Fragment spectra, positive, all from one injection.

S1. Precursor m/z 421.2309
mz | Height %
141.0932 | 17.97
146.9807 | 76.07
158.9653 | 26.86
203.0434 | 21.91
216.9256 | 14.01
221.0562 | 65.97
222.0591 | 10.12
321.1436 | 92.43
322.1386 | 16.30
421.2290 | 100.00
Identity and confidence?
C18H39NaO7P+; most likely C18H39O7P as [M+Na]+. No structure assigned. Likely class: Organic phosphoric acids and derivatives. RT 618 s.
Assigned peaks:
- 421.2290 C18H39NaO7P+ precursor
- 321.1436 C12H27NaO6P+
- 203.0434 C6H13NaO4P+
- 146.9807 C2H5NaO4P+
Candidates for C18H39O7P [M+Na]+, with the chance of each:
- Tri(butoxyethyl)phosphate, CCCCOCCOP(=O)(OCCOCCCC)OCCOCCCC: 17%
- something else: 83%

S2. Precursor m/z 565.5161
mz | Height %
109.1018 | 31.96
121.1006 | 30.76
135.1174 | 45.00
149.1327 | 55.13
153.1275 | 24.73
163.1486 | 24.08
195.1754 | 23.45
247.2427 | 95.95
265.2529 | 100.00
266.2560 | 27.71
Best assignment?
The ion is C36H69O4+. Likely class: Fatty Acyls. RT 457 s.
Assigned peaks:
- 265.2529 C18H33O+
- 247.2427 C18H31+
- 195.1754 C13H23O+
- 163.1486 C12H19+
- 153.1275 C10H17O+
- 149.1327 C11H17+
- 135.1174 C10H15+
- 121.1006 C9H13+
- 109.1018 C8H13+

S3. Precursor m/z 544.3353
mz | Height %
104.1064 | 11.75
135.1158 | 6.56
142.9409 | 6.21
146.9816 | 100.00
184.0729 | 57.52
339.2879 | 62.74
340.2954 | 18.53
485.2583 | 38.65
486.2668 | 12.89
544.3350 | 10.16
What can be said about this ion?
C26H52NNaO7P+; most likely C26H52NO7P as [M+Na]+. No structure assigned. Likely class: Glycerophospholipids. RT 359 s.
Assigned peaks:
- 544.3350 C26H52NNaO7P+ precursor
- 485.2583 C23H43NaO7P+ (C3H9N lost)
- 146.9816 C2H5NaO4P+
- 135.1158 C10H15+
- 104.1064 C5H14NO+

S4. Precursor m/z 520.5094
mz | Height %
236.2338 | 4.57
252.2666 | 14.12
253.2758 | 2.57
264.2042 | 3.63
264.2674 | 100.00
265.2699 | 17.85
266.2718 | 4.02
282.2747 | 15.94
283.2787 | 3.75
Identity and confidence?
ceramide; Cer 18:1;O2/16:0; C34H67NO3; [M+H-H2O]+. RT 564 s.
Assigned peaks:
- 264.2674 C18H34N+
- 252.2666 C17H34N+

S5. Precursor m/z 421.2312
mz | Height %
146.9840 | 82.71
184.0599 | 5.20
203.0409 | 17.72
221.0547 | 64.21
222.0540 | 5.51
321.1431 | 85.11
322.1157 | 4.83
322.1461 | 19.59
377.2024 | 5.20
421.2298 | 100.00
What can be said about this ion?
C18H39NaO7P+; most likely C18H39O7P as [M+Na]+. No structure assigned. Likely class: Organic phosphoric acids and derivatives. RT 483 s.
Assigned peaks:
- 421.2298 C18H39NaO7P+ precursor
- 377.2024 C16H35NaO6P+ (C2H4O lost)
- 321.1431 C12H27NaO6P+
- 146.9840 C4H4O4P+
Candidates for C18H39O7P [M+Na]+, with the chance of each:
- Tri(butoxyethyl)phosphate, CCCCOCCOP(=O)(OCCOCCCC)OCCOCCCC: 17%
- something else: 83%

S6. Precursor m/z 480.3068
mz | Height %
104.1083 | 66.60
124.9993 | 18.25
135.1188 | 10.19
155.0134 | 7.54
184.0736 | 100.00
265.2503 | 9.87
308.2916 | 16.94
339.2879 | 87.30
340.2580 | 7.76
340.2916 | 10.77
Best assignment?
The ion is C23H47NO7P+. Likely class: Glycerophospholipids. RT 363 s.
Assigned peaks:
- 340.2580 C16H39NO4P+
- 339.2879 C21H39O3+
- 308.2916 C20H38NO+
- 265.2503 C18H33O+
- 124.9993 C2H6O4P+

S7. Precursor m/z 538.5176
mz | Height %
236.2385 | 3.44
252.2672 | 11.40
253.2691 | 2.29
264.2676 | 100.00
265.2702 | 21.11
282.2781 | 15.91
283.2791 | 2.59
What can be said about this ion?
[M+H]+ of Cer 18:1;O2/16:0, C34H67NO3 (rule-based lipid annotation). RT 565 s.
Assigned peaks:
- 282.2781 C18H36NO+
- 264.2676 C18H34N+
- 252.2672 C17H34N+

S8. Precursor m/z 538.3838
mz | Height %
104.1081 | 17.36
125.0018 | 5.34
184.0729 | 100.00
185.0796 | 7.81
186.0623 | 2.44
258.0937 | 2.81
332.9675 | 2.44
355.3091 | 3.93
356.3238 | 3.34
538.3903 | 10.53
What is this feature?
LPC 19:0, C27H56NO7P, [M+H]+; lysophosphatidylcholine by its class-specific fragments. RT 400 s.
Assigned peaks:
- 538.3903 C27H57NO7P+ precursor
- 185.0796 C9H13O4+
- 184.0729 C5H15NO4P+
- 104.1081 C5H14NO+

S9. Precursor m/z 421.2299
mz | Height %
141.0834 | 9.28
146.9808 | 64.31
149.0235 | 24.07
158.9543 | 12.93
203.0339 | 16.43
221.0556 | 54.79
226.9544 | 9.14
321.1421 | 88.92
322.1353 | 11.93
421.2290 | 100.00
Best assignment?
Formula C18H39O7P, ion [M+Na]+. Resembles Tri(butoxyethyl)phosphate (CCCCOCCOP(=O)(OCCOCCCC)OCCOCCCC) but not peak for peak; possibly an isomer. Compound class: Organic acids and derivatives / Organic phosphoric acids and derivatives. RT 522 s.
Assigned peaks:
- 421.2290 C18H39NaO7P+ precursor
- 321.1421 C12H27NaO6P+
- 146.9808 C2H5NaO4P+

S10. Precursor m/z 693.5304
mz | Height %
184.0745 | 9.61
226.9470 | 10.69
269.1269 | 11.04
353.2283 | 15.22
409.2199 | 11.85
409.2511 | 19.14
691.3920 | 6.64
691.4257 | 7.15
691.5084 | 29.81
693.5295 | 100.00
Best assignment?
No confident match or formula. RT 503 s.

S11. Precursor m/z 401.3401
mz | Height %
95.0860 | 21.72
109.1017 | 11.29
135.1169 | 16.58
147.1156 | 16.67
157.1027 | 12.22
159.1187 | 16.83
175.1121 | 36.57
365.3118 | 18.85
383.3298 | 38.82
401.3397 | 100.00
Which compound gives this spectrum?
The ion is C27H45O2+. Likely class: Steroids and steroid derivatives. RT 483 s.
Assigned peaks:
- 401.3397 C27H45O2+ precursor
- 383.3298 C27H43O+ (H2O lost)
- 175.1121 C12H15O+
- 147.1156 C11H15+
- 135.1169 C10H15+
- 109.1017 C8H13+
- 95.0860 C7H11+
Candidates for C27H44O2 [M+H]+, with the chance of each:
- 7-Oxocholesterol, CC(C)CCCC(C)C1CCC2C3C(=O)C=C4CC(O)CCC4(C)C3CCC12C: 9%
- alfacalcidol, C=C1C(=CC=C2CCCC3(C)C2CCC3C(C)CCCC(C)C)CC(O)CC1O: 4%
- something else: 87%

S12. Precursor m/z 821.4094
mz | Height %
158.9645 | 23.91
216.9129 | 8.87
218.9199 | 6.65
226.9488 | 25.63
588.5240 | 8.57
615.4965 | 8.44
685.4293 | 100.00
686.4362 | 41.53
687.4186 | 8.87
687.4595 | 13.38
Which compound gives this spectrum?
Unknown. RT 595 s.

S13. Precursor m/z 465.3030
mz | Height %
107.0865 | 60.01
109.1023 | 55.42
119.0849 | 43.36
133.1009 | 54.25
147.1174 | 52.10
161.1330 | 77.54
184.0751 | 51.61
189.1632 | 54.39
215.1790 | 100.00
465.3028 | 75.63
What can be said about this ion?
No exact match. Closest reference: 5beta-Cholestane-3alpha,7alpha,26-triol, CC(CO)CCCC(C)C1CCC2C3C(O)CC4CC(O)CCC4(C)C3CCC12C ([M+H-2H2O]+ 385.3465), shifted by +79.9568 (+O3S). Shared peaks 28, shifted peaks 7. That gives C27H45O4S+. Probably sulfate added; the site is not known. The scaffold is a hypothesis. RT 369 s.
Assigned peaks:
- 465.3028 C27H45O4S+ precursor
- 215.1790 C16H23+
- 189.1632 C14H21+
- 161.1330 C12H17+
- 147.1174 C11H15+
- 133.1009 C10H13+
- 119.0849 C9H11+
- 109.1023 C8H13+
- 107.0865 C8H11+

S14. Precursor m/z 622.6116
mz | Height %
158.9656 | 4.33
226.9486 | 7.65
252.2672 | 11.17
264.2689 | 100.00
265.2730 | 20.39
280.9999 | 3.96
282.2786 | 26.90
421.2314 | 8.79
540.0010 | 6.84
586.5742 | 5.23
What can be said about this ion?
Head-group and chain ions give ceramide: Cer 18:1;O2/22:0, C40H79NO3, [M+H]+. RT 695 s.
Assigned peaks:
- 282.2786 C18H36NO+
- 264.2689 C18H34N+
- 252.2672 C17H34N+

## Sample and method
Source given for the study: animalia
Acquired on: maXis
Preparation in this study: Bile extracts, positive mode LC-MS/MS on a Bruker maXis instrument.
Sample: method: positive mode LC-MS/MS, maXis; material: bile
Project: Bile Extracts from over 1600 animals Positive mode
Tags: Bile Acids, Animals, Bile Salts
Repository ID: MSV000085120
